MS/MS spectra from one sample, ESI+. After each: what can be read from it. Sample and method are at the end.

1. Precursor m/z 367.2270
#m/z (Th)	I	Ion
367.227	1.000	precursor
349.216	0.223	C24H29O2+
331.205	0.105	C24H27O+
321.222	0.201	C23H29O+
233.153	0.082	C15H21O2+
225.127	0.071	C16H17O+
211.113	0.075
187.149	0.092	C14H19+
187.111	0.058	C13H15O+
173.096	0.225	C12H13O+
171.080	0.098	C12H11O+
161.095	0.066	C11H13O+
159.080	0.075	C11H11O+
147.117	0.067	C11H15+
147.080	0.189	C10H11O+
145.102	0.061	C11H13+
135.081	0.170	C9H11O+
121.064	0.365	C8H9O+
ID: Composition C24H31O3+; not identified further. Class: Steroids and steroid derivatives. tR 4.6 min.

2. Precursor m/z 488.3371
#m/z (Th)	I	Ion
488.337	1.000	precursor
470.323	0.090
441.300	0.052	C28H41O4+
430.324	0.050
429.319	0.154
428.315	0.526	C27H42NO3+
411.305	0.069
410.307	0.185
399.293	0.041
382.286	0.044
381.278	0.132	C26H37O2+
272.209	0.063
271.206	0.275	C19H27O+
255.209	0.029	C19H27+
253.195	0.056	C19H25+
161.132	0.129	C12H17+
157.102	0.027	C12H13+
149.097	0.028
ID: Ion C29H46NO5+, likely [M+H]+ of C29H45NO5; structure open. Class: Steroids and steroid derivatives. tR 4.4 min.

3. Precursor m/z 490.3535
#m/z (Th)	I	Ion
490.352	1.000	precursor
473.350	0.047
472.341	0.121	C29H46NO4+
431.336	0.168
430.330	0.580	C27H44NO3+
428.316	0.055	C27H42NO3+
413.325	0.061
412.320	0.165	C27H42NO2+
410.303	0.032
384.296	0.053
383.294	0.065	C26H39O2+
274.228	0.073	C19H30O+•
273.221	0.226	C19H29O+
271.203	0.037
256.221	0.040
255.210	0.084	C19H27+
161.133	0.093	C12H17+
147.118	0.048
ID: Ion C29H48NO5+, likely [M+H]+ of C29H47NO5; structure open. tR 4.1 min.
Structure candidates for C29H47NO5 [M+H]+, most likely first: CC(=O)OC1CC(CO)CNC12OC1CC3C4CCC5CC(O)CCC5(C)C4CCC3(C)C1C2C (in silico), p=15%; CC(=O)OC1CCC2(C)C(CCC3C2CCC2(C)C3CC3OC4(NCC(CO)CC4O)C(C)C32)C1 (in silico), p=3%; other, p=82%

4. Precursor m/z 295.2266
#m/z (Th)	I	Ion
295.227	0.518	precursor
278.220	0.124
277.215	1.000	C18H29O2+
277.113	0.105
259.203	0.094
241.191	0.096
189.112	0.307
167.144	0.164
161.136	0.152
159.088	0.098
151.111	0.124	C10H15O+
147.116	0.108	C11H15+
133.100	0.110	C10H13+
129.070	0.092	C10H9+
125.095	0.247	C8H13O+
99.080	0.166	C6H11O+
95.085	0.153	C7H11+
79.055	0.110
ID: Composition C18H31O3+; not identified further. tR 4.1 min.

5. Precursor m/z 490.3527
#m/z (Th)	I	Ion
490.353	1.000	precursor
488.337	0.054
473.343	0.042
472.342	0.099	C29H46NO4+
431.334	0.191
430.332	0.591	C27H44NO3+
428.314	0.106	C27H42NO3+
413.322	0.062
412.321	0.153	C27H42NO2+
410.303	0.046	C27H40NO2+
383.295	0.124	C26H39O2+
274.226	0.053
273.222	0.279	C19H29O+
271.205	0.070	C19H27O+
255.210	0.131	C19H27+
178.121	0.040
161.132	0.190	C12H17+
147.117	0.042	C11H15+
ID: Ion C29H48NO5+, likely [M+H]+ of C29H47NO5; structure open. tR 4.3 min.
Structure candidates for C29H47NO5 [M+H]+, most likely first: CC(=O)OC1CC(CO)CNC12OC1CC3C4CCC5CC(O)CCC5(C)C4CCC3(C)C1C2C (in silico), p=15%; CC(=O)OC1CCC2(C)C(CCC3C2CCC2(C)C3CC3OC4(NCC(CO)CC4O)C(C)C32)C1 (in silico), p=3%; other, p=82%

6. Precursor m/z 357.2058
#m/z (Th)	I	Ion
357.204	0.074	precursor
340.199	0.254
339.194	1.000	C22H27O3+
312.203	0.072
311.200	0.354	C21H27O2+
293.190	0.199	C21H25O+
265.159	0.206	C19H21O+
253.158	0.118	C18H21O+
225.129	0.105
177.127	0.114	C12H17O+
173.095	0.122
171.080	0.098	C12H11O+
161.095	0.105	C11H13O+
159.081	0.086	C11H11O+
147.081	0.223	C10H11O+
135.080	0.176	C9H11O+
121.064	0.417	C8H9O+
109.100	0.072	C8H13+
ID: Composition C22H29O4+; not identified further. Class: Steroids and steroid derivatives. tR 4.1 min.

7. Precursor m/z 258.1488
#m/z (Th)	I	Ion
258.149	1.000	precursor
240.140	0.009
212.107	0.021	C14H14NO+
199.096	0.027
198.091	0.134	C13H12NO+
188.069	0.011	C11H10NO2+
186.056	0.019
185.081	0.026
184.076	0.107	C12H10NO+
183.068	0.041	C12H9NO+•
175.062	0.010
174.055	0.013	C10H8NO2+
172.075	0.029	C11H10NO+
162.055	0.019	C9H8NO2+
160.073	0.009
159.068	0.024	C10H9NO+•
158.060	0.016	C10H8NO+
146.059	0.016	C9H8NO+
ID: The ion is best explained as C16H20NO2+. tR 4.4 min.

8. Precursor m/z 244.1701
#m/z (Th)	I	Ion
244.170	1.000	precursor
186.091	0.006
173.081	0.029
172.076	0.120	C11H10NO+ (*CCc1cc(=O)c2ccccc2[nH]1)
160.072	0.034
159.068	0.248	C10H9NO+•
158.060	0.009
130.065	0.012	C9H8N+
ID: C16H21NO, seen as [M+H]+; assigned to HHQ, CCCCCCCc1cc(=O)c2ccccc2[nH]1. tR 4.5 min.
Structure candidates for C16H21NO [M+H]+, most likely first: HHQ, CCCCCCCc1cc(=O)c2ccccc2[nH]1, p=100%; other, p=0%

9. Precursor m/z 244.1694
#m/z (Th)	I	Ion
244.170	1.000	precursor
242.154	0.010
186.088	0.008
185.080	0.013
184.075	0.006
173.081	0.013
172.076	0.062	C11H10NO+ (*CCc1cc(=O)c2ccccc2[nH]1)
160.072	0.018
159.068	0.134	C10H9NO+•
130.065	0.007	C9H8N+
ID: C16H21NO, seen as [M+H]+; assigned to HHQ, CCCCCCCc1cc(=O)c2ccccc2[nH]1. tR 4.5 min.
Structure candidates for C16H21NO [M+H]+, most likely first: HHQ, CCCCCCCc1cc(=O)c2ccccc2[nH]1, p=99%; other, p=1%

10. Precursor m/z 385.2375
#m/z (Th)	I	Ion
385.238	0.110	precursor
368.230	0.213
367.227	1.000	C24H31O3+
350.218	0.074
349.216	0.308	C24H29O2+
339.231	0.075	C23H31O2+
331.206	0.150	C24H27O+
321.221	0.238	C23H29O+
225.127	0.126	C16H17O+
211.112	0.080
187.148	0.078	C14H19+
173.096	0.242	C12H13O+
171.080	0.155	C12H11O+
161.096	0.097	C11H13O+
159.080	0.097	C11H11O+
147.080	0.270	C10H11O+
135.081	0.219	C9H11O+
121.065	0.364	C8H9O+
ID: Composition C24H33O4+; not identified further. tR 4.6 min.

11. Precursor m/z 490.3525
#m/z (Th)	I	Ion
490.352	1.000	precursor
488.339	0.017
473.344	0.038
472.339	0.078
431.337	0.157
430.331	0.422	C27H44NO3+
413.320	0.028
412.320	0.099	C27H42NO2+
410.305	0.018	C27H40NO2+
384.299	0.035
383.294	0.081	C26H39O2+
274.223	0.038
273.221	0.129	C19H29O+
271.205	0.027	C19H27O+
255.210	0.055	C19H27+
179.108	0.020
161.133	0.079
121.064	0.021	C8H9O+
ID: Ion C29H48NO5+, likely [M+H]+ of C29H47NO5; structure open. tR 4.2 min.
Structure candidates for C29H47NO5 [M+H]+, most likely first: CC(=O)OC1CC(CO)CNC12OC1CC3C4CCC5CC(O)CCC5(C)C4CCC3(C)C1C2C (in silico), p=15%; CC(=O)OC1CCC2(C)C(CCC3C2CCC2(C)C3CC3OC4(NCC(CO)CC4O)C(C)C32)C1 (in silico), p=3%; other, p=82%

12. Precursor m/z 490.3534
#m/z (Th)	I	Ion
490.353	1.000	precursor
473.346	0.026
472.344	0.054
431.335	0.106
430.331	0.411	C27H44NO3+
430.258	0.015
428.315	0.027	C27H42NO3+
413.329	0.035
412.322	0.104
395.292	0.015
384.297	0.032
383.295	0.083	C26H39O2+
274.223	0.020
273.221	0.099	C19H29O+
255.212	0.075
161.132	0.107	C12H17+
147.118	0.028
121.064	0.023	C8H9O+
ID: Ion C29H48NO5+, likely [M+H]+ of C29H47NO5; structure open. Class: Steroids and steroid derivatives. tR 4.2 min.
Structure candidates for C29H47NO5 [M+H]+, most likely first: CC(=O)OC1CC(CO)CNC12OC1CC3C4CCC5CC(O)CCC5(C)C4CCC3(C)C1C2C (in silico), p=15%; CC(=O)OC1CCC2(C)C(CCC3C2CCC2(C)C3CC3OC4(NCC(CO)CC4O)C(C)C32)C1 (in silico), p=3%; other, p=82%

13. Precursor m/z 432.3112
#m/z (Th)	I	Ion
432.309	0.235	precursor
415.307	0.178	C26H41NO3+•
414.300	1.000	C26H40NO3+
412.320	0.169
410.328	0.196
392.314	0.333
374.308	0.181
357.280	0.187	C24H37O2+
340.270	0.080
339.271	0.117
321.258	0.082	C24H33+
215.180	0.138
199.147	0.071	C15H19+
177.127	0.106	C12H17O+
161.132	0.076	C12H17+
147.119	0.076
133.101	0.084	C10H13+
119.084	0.071	C9H11+
ID: Composition C26H42NO4+; not identified further. tR 4.4 min.

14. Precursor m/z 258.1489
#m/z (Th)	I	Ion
258.149	1.000	precursor
212.108	0.036
199.096	0.032
198.091	0.134	C13H12NO+
186.055	0.013	C11H8NO2+
185.082	0.029
184.076	0.091	C12H10NO+
183.068	0.064	C12H9NO+•
176.069	0.012
175.062	0.011
174.055	0.014	C10H8NO2+
172.075	0.032	C11H10NO+
162.056	0.025
160.075	0.015	C10H10NO+
159.067	0.052	C10H9NO+•
158.059	0.023	C10H8NO+
156.080	0.013	C11H10N+
146.061	0.015
ID: Formula only (level 4): ion C16H20NO2+; adduct uncertain. tR 4.4 min.

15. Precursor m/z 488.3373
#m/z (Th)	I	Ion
488.338	1.000	precursor
472.342	0.137
471.326	0.109
470.326	0.139	C29H44NO4+
431.336	0.091
430.330	0.514	C27H44NO3+
429.321	0.201
428.315	0.506	C27H42NO3+
412.323	0.172
411.308	0.136	C24H43O5+
410.306	0.196
383.293	0.203	C26H39O2+
382.280	0.088
381.283	0.140
273.220	0.201	C19H29O+
271.204	0.310	C19H27O+
255.212	0.128
161.131	0.262
ID: Ion C29H46NO5+, likely [M+H]+ of C29H45NO5; structure open. tR 4.3 min.
Structure candidates for C29H45NO5 [M+H]+, most likely first: CC(=O)OC1CCC2(C)C(CCC3C2CCC2(C)C3CC3OC4(OCC(C)CC4=NO)C(C)C32)C1, p=17%; CC(=O)OC1CCC2(C)C(CCC3C2CCC2(C)C3CC3OC4(CC(C)CO4)C(=NO)C(C)C32)C1, p=5%; other, p=78%

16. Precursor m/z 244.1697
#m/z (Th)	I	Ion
244.170	1.000	precursor
186.091	0.006
173.081	0.023
172.076	0.100	C11H10NO+ (*CCc1cc(=O)c2ccccc2[nH]1)
160.072	0.029
159.068	0.220	C10H9NO+•
158.060	0.008
130.065	0.010	C9H8N+
ID: C16H21NO, seen as [M+H]+; assigned to HHQ, CCCCCCCc1cc(=O)c2ccccc2[nH]1. tR 4.5 min.
Structure candidates for C16H21NO [M+H]+, most likely first: HHQ, CCCCCCCc1cc(=O)c2ccccc2[nH]1, p=100%; other, p=0%

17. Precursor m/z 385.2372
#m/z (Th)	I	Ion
385.238	0.132	precursor
368.231	0.235
367.227	1.000	C24H31O3+
350.219	0.077
349.216	0.325	C24H29O2+
339.233	0.091
331.206	0.126	C24H27O+
321.221	0.244	C23H29O+
225.127	0.113	C16H17O+
211.111	0.083	C15H15O+
173.097	0.240	C12H13O+
171.081	0.113	C12H11O+
161.095	0.097	C11H13O+
159.080	0.107	C11H11O+
147.080	0.282	C10H11O+
145.102	0.084	C11H13+
135.080	0.248	C9H11O+
121.064	0.336	C8H9O+
ID: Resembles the [M+H-2H2O]+ spectrum of 3-alpha-7-beta-12-keto (CC(CCC(=O)O)C1CCC2C3C(O)CC4CC(O)CCC4(C)C3CC(=O)C12C, m/z 371.2581); the precursor differs by +O -H2. 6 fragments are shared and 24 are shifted. Ion formula C24H33O4+. The formula is firmer than the structure. tR 4.5 min.

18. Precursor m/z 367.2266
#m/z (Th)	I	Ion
367.226	1.000	precursor
349.215	0.244	C24H29O2+
331.204	0.129	C24H27O+
321.220	0.207	C23H29O+
233.151	0.076
225.126	0.060	C16H17O+
211.111	0.113	C15H15O+
199.111	0.056	C14H15O+
173.096	0.280	C12H13O+
171.079	0.110	C12H11O+
161.096	0.090	C11H13O+
147.116	0.084	C11H15+
147.080	0.216	C10H11O+
145.100	0.059
135.079	0.131	C9H11O+
131.084	0.063
122.068	0.059
121.064	0.355	C8H9O+
ID: Composition C24H31O3+; not identified further. Class: Steroids and steroid derivatives. tR 4.5 min.

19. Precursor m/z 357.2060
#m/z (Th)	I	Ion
357.206	0.091	precursor
340.198	0.188
339.195	1.000	C22H27O3+
312.203	0.071
311.200	0.348	C21H27O2+
293.190	0.205	C21H25O+
265.159	0.191	C19H21O+
253.159	0.095
225.126	0.115	C16H17O+
203.142	0.072	C14H19O+
177.127	0.082	C12H17O+
173.096	0.104	C12H13O+
161.097	0.088
147.080	0.217	C10H11O+
135.080	0.147	C9H11O+
133.100	0.062	C10H13+
121.064	0.263	C8H9O+
109.100	0.054	C8H13+
ID: Composition C22H29O4+; not identified further. tR 4.1 min.

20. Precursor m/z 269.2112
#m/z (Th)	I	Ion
269.214	0.374	precursor
252.201	0.196
251.200	1.000	C16H27O2+
233.189	0.213	C16H25O+
215.180	0.247
191.177	0.310
159.066	0.411
141.091	0.282	C8H13O2+
135.080	0.484	C9H11O+
121.063	0.213
111.044	0.183	C6H7O2+
109.104	0.237
107.087	0.284
97.101	0.439	C7H13+
95.086	0.232	C7H11+
93.069	0.623	C7H9+
83.084	0.372
81.069	0.331	C6H9+
ID: Composition C16H29O3+; not identified further. tR 4.5 min.

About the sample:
Organism or sample type: Homo sapiens
MS platform: maXis
Study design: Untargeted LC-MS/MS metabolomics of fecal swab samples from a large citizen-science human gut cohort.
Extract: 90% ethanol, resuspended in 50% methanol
Material: feces
Dataset: AmericanGut3K dataset
Keywords: Fecal
